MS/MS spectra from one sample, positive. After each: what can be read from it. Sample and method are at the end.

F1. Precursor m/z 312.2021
295.1778 11
295.1168 12
294.1336 30
280.1181 9
277.1075 21
276.1229 14
249.1114 7
248.1278 14
231.1020 7
205.1229 11
165.0184 6
163.1330 28 C8H19O3+
147.1016 7 C7H15O3+
133.0859 6 C6H13O3+
131.0704 100 C6H11O3+
119.0856 9 C9H11+
117.0547 23 C5H9O3+
107.0703 12 C4H11O3+
105.0700 9 C8H9+
101.0598 15 C5H9O2+
89.0598 38 C4H9O2+
87.0442 12 C4H7O2+
ID: C13H30NO7+; most likely C13H26O7 as [M+NH4]+. No structure assigned. It comes off at 274 s.

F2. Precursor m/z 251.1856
251.1858 17 precursor
175.1330 13 C9H19O3+
135.1016 4
117.0910 100 C6H13O2+
99.0805 6 C6H11O+
ID: C12H27O5+; most likely C12H26O5 as [M+H]+. No structure assigned. Class: Organooxygen compounds. It comes off at 275 s.
Possible structures for C12H26O5 [M+H]+ (probability): CC(O)COCC(C)OC(C)COCC(C)O (29%); Tetrapropylene glycol, CC(O)COC(C)COC(C)COC(C)CO (18%); CC(O)COC(C)COCC(C)OCC(C)O (17%); 1-[2-[2-(2-hydroxypropoxy)propoxy]propoxy]propan-2-ol, CC(O)COCC(C)OCC(C)OCC(C)O (9%); 3-[3-[3-(3-hydroxypropoxy)propoxy]propoxy]propan-1-ol, OCCCOCCCOCCCOCCCO (9%); something else (18%)

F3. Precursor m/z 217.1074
217.1072 61 precursor
199.0963 9 C10H15O4+
173.0808 87 C8H13O4+
155.0702 100 C8H11O3+
129.0546 18 C6H9O3+
127.0753 6 C7H11O2+
111.0440 68 C6H7O2+
101.0597 16 C5H9O2+
89.0597 10 C4H9O2+
83.0493 17 C5H7O+
ID: Ion formula C10H17O5+; adduct and structure open. It comes off at 278 s.

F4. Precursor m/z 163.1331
163.1330 14 precursor
131.1066 100 C7H15O2+
119.0542 5
117.0908 8 C6H13O2+
91.0757 16 C4H11O2+
89.0593 13 C4H9O2+
ID: Ion formula C8H19O3+; adduct and structure open. It comes off at 279 s.

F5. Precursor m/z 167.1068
167.1066 30 precursor
149.0961 48 C10H13O+
139.1117 4 C9H15O+
131.0855 6 C10H11+
121.1012 31 C9H13+
111.0206 22
109.0648 27 C7H9O+
107.0855 100 C8H11+
105.0699 12 C8H9+
95.0855 4
93.0699 14 C7H9+
91.0543 3
84.9598 8
81.0701 8 C6H9+
79.0544 12 C6H7+
ID: Ion formula C10H15O2+; adduct and structure open. Possibly formed in the source. It comes off at 279 s.

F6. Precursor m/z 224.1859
207.1590 35 C10H23O4+
207.1388 3
206.1541 4
206.1171 4
192.1385 4
131.1067 100 C7H15O2+
117.0910 18 C6H13O2+
104.0164 4
ID: C10H26NO4+; most likely C10H22O4 as [M+NH4]+. No structure assigned. Class: Organooxygen compounds. It comes off at 280 s.
Possible structures for C10H22O4 [M+NH4]+ (probability): COCC(C)OCC(C)OCC(C)O (8%); 3-[3-(3-methoxypropoxy)propoxy]propan-1-ol, COCCCOCCCOCCCO (7%); 1-[1-(2-methoxypropoxy)propan-2-yloxy]propan-2-ol, COC(C)COCC(C)OCC(C)O (7%); 1-[2-(2-methoxypropoxy)propoxy]propan-2-ol, COC(C)COC(C)COCC(C)O (3%); something else (75%)

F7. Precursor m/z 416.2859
399.2587 47 C18H39O9+
381.1555 9
381.1168 7
363.1445 8
353.1214 5
335.1495 7
335.1121 5
321.0975 4
317.1387 6
303.1230 6
239.1491 7 C10H23O6+
195.1227 15 C8H19O5+
187.1328 16 C10H19O3+
177.1122 22 C8H17O4+
143.1066 16 C8H15O2+
133.0859 42 C6H13O3+
116.0706 10
107.0703 7 C4H11O3+
99.0805 46 C6H11O+
89.0598 100 C4H9O2+
87.0441 15 C4H7O2+
81.0701 16 C6H9+
ID: C18H42NO9+; most likely C18H38O9 as [M+NH4]+. No structure assigned. Class: Organooxygen compounds. It comes off at 280 s.

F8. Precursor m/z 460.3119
443.2851 7 C20H43O10+
191.1277 6 C9H19O4+
177.1122 18 C8H17O4+
147.1016 10 C7H15O3+
133.0860 66 C6H13O3+
131.0703 3
103.0754 8 C5H11O2+
101.0598 4
89.0598 100 C4H9O2+
87.0442 10 C4H7O2+
ID: C20H46NO10+; most likely C20H42O10 as [M+NH4]+. No structure assigned. Class: Organooxygen compounds. It comes off at 280 s.
Possible structures for C20H42O10 [M+NH4]+ (probability): CC(O)COC(C)COCCOCCOCCOCCOCCOCCOCCO (in silico) (9%); CC(CO)OCC(C)OCCOCCOCCOCCOCCOCCOCCO (in silico) (6%); something else (85%)

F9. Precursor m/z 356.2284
339.2014 3
307.1752 14 C14H27O7+
221.1384 3
177.1122 4
133.0859 34 C6H13O3+
131.0703 3
113.0597 21 C6H9O2+
101.0597 100 C5H9O2+
89.0598 31 C4H9O2+
87.0442 11 C4H7O2+
ID: C15H34NO8+; most likely C15H30O8 as [M+NH4]+. No structure assigned. Class: Organooxygen compounds. It comes off at 284 s.
Possible structures for C15H30O8 [M+NH4]+ (probability): OCCOCCOCCOCCOCCOCCOCC1CO1 (12%); O=CCCOCCOCCOCCOCCOCCOCCO (in silico) (6%); CC(=O)COCCOCCOCCOCCOCCOCCO (in silico) (4%); something else (78%)

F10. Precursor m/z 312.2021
163.1329 100 C8H19O3+
131.0703 4
117.0546 10 C5H9O3+
107.0703 36 C4H11O3+
101.0961 12 C6H13O+
89.0598 28 C4H9O2+
ID: C13H30NO7+; most likely C13H26O7 as [M+NH4]+. No structure assigned. It comes off at 284 s.
Possible structures for C13H26O7 [M+NH4]+ (probability): CCCCOCCOCCOC1OCC(O)C(O)C1O (in silico) (11%); something else (89%)

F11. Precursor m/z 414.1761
414.1806 24 precursor
397.1481 60
379.1774 37
379.1386 100 C19H23O8+
365.1241 25 C18H21O8+
361.1657 35
361.1279 68 C19H21O7+
351.1443 50 C18H23O7+
347.1124 31 C18H19O7+
333.1333 66 C18H21O6+
319.1182 46 C17H19O6+
315.1229 52 C18H19O5+
305.1383 26 C17H21O5+
301.1074 38 C17H17O5+
291.1234 25 C16H19O5+
287.1279 38 C17H19O4+
273.1122 31 C16H17O4+
255.1017 25 C16H15O3+
245.1177 30 C15H17O3+
227.1074 27 C15H15O2+
133.0860 30 C6H13O3+
89.0598 36 C4H9O2+
ID: C19H28NO9+; most likely C19H24O9 as [M+NH4]+. No structure assigned. It comes off at 287 s.

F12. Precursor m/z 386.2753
369.2470 17
369.1542 7
351.1436 14
351.1064 5
333.1329 9
323.1487 5
305.1381 8
291.1227 5
287.1276 5
259.1331 4
210.1490 18 C12H20NO2+
205.1436 5 C10H21O4+
191.1278 10 C9H19O4+
182.1539 5 C11H20NO+
177.1123 5 C8H17O4+
161.1173 6 C8H17O3+
147.1016 36 C7H15O3+
133.0860 58 C6H13O3+
103.0754 37 C5H11O2+
101.0598 9 C5H9O2+
89.0598 100 C4H9O2+
87.0442 6 C4H7O2+
ID: C17H40NO8+; most likely C17H36O8 as [M+NH4]+. No structure assigned. Class: Organooxygen compounds. It comes off at 287 s.

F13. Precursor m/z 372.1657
355.1399 61 C17H23O8+
337.1661 40
337.1291 100 C17H21O7+
323.1138 21
319.1550 34
319.1185 58 C17H19O6+
309.1344 48
305.1032 26
295.1190 23
291.1595 19
291.1237 60 C16H19O5+
277.1079 39 C15H17O5+
273.1449 21
273.1136 29
263.1288 23 C15H19O4+
259.0973 38 C15H15O4+
249.1117 25 C14H17O4+
245.1175 34 C15H17O3+
231.1016 33 C14H15O3+
217.0863 18
213.0913 22 C14H13O2+
203.1067 23 C13H15O2+
ID: C17H26NO8+; most likely C17H22O8 as [M+NH4]+. No structure assigned. It comes off at 291 s.

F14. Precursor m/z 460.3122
443.2854 44 C20H43O10+
425.2722 4
425.1368 5
407.1796 4
407.1241 4
379.1384 5
365.1237 5
347.1120 4
283.1757 5 C12H27O7+
239.1490 13 C10H23O6+
187.1328 14 C10H19O3+
177.1124 13 C8H17O4+
143.1067 15 C8H15O2+
133.0860 69 C6H13O3+
117.0745 5
116.0707 17
107.0705 5 C4H11O3+
99.0805 44 C6H11O+
89.0598 100 C4H9O2+
87.0442 16 C4H7O2+
83.0859 4 C6H11+
81.0701 14 C6H9+
ID: C20H46NO10+; most likely C20H42O10 as [M+NH4]+. No structure assigned. It comes off at 291 s.

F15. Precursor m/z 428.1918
428.1907 27 precursor
411.1714 49
393.1549 100 C20H25O8+
393.1152 43
375.1441 69 C20H23O7+
365.1618 40
365.1191 31
361.1288 31 C19H21O7+
357.1336 32 C20H21O6+
347.1489 61 C19H23O6+
333.1335 44 C18H21O6+
329.1384 50 C19H21O5+
315.1229 41 C18H19O5+
301.1432 34 C18H21O4+
301.1069 25 C17H17O5+
297.1116 25 C18H17O4+
287.1278 35 C17H19O4+
269.1172 26 C17H17O3+
241.1231 28
227.1072 26 C15H15O2+
101.0597 68 C5H9O2+
89.0599 33 C4H9O2+
ID: C20H30NO9+; most likely C20H26O9 as [M+NH4]+. No structure assigned. It comes off at 292 s.

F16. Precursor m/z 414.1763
397.1487 13 C19H25O9+
379.1768 6
379.1389 24 C19H23O8+
361.1655 9
361.1276 12 C19H21O7+
351.1436 13 C18H23O7+
347.1127 6 C18H19O7+
337.1287 7 C17H21O7+
333.1331 15 C18H21O6+
319.1179 10 C17H19O6+
315.1227 8 C18H19O5+
301.1072 7 C17H17O5+
287.1281 8 C17H19O4+
283.1753 12
273.1124 7 C16H17O4+
177.1122 14 C8H17O4+
161.0810 10 C7H13O4+
133.0859 22 C6H13O3+
117.0547 100 C5H9O3+
99.0442 7 C5H7O2+
89.0598 39 C4H9O2+
87.0441 8 C4H7O2+
ID: Ion formula C19H28NO9+; adduct and structure open. It comes off at 292 s.

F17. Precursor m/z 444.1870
427.1623 25
409.1478 74
395.1335 25 C19H23O9+
391.1356 58
381.1559 31
377.1237 31 C19H21O8+
373.1248 23
363.1444 47 C19H23O7+
359.1120 23 C19H19O7+
349.1288 39 C18H21O7+
345.1327 38 C19H21O6+
331.1178 37 C18H19O6+
317.1380 25 C18H21O5+
303.1229 32 C17H19O5+
289.1072 25
285.1120 21 C17H17O4+
243.1013 21 C15H15O3+
133.0860 41 C6H13O3+
117.0547 100 C5H9O3+
99.0804 21 C6H11O+
99.0440 23 C5H7O2+
89.0598 69 C4H9O2+
ID: C20H30NO10+; most likely C20H26O10 as [M+NH4]+. No structure assigned. It comes off at 296 s.

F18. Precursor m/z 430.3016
413.2742 7 C19H41O9+
395.1721 5
395.1326 7
377.1599 5
377.1222 4
367.1375 4
363.1051 3
349.1283 5
335.1125 4
317.1388 3
317.1022 3
289.1071 4
216.1233 7 C10H18NO4+
205.1438 3
191.1278 11 C9H19O4+
177.1124 9 C8H17O4+
147.1016 23 C7H15O3+
133.0860 55 C6H13O3+
103.0754 22 C5H11O2+
101.0599 6 C5H9O2+
89.0598 100 C4H9O2+
87.0442 7 C4H7O2+
ID: C19H44NO9+; most likely C19H40O9 as [M+NH4]+. No structure assigned. Class: Organooxygen compounds. It comes off at 299 s.

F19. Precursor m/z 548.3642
221.1383 3
191.1279 3
177.1122 17 C8H17O4+
147.1015 6 C7H15O3+
133.0860 65 C6H13O3+
131.0704 5 C6H11O3+
117.0546 10 C5H9O3+
103.0753 5 C5H11O2+
89.0598 100 C4H9O2+
87.0442 14 C4H7O2+
ID: C24H54NO12+; most likely C24H50O12 as [M+NH4]+. No structure assigned. Class: Organooxygen compounds. It comes off at 300 s.

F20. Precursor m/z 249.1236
249.1228 15 precursor
232.0972 17 C13H14NO3+
231.1347 6
231.0988 6
204.1020 100 C12H14NO2+
203.1059 7
190.0863 70 C11H12NO2+
189.1267 5
189.0887 7
189.0532 5
175.1120 6 C12H15O+
175.0749 5 C11H11O2+
161.0963 8 C11H13O+
157.1015 4 C12H13+
145.1014 5 C11H13+
133.1013 5 C10H13+
131.0855 5 C10H11+
119.0855 5 C9H11+
115.0753 5 C6H11O2+
111.0443 6 C6H7O2+
109.0649 4 C7H9O+
83.0857 5 C6H11+
ID: C13H17N2O3+; most likely C13H16N2O3 as [M+H]+. No structure assigned. It comes off at 302 s.
Possible structures for C13H16N2O3 [M+H]+ (probability): 2-(5-methoxy-1,3-dimethyl-2-oxoindol-3-yl)acetamide, COc1ccc2c(c1)C(C)(CC(N)=O)C(=O)N2C (30%); something else (70%)

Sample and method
Source given for the study: environmental samples
Instrument: Q Exactive
Preparation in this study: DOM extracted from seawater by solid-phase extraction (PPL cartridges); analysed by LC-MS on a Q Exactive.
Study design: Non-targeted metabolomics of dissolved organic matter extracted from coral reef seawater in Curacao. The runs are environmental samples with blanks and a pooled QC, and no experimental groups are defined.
Run details: setting: coral reef; extract: solid-phase extraction (PPL); method: Q Exactive LC-MS; material: coral reef seawater dissolved organic matter
Study: DOM - Curacao Coral Reef
Tags: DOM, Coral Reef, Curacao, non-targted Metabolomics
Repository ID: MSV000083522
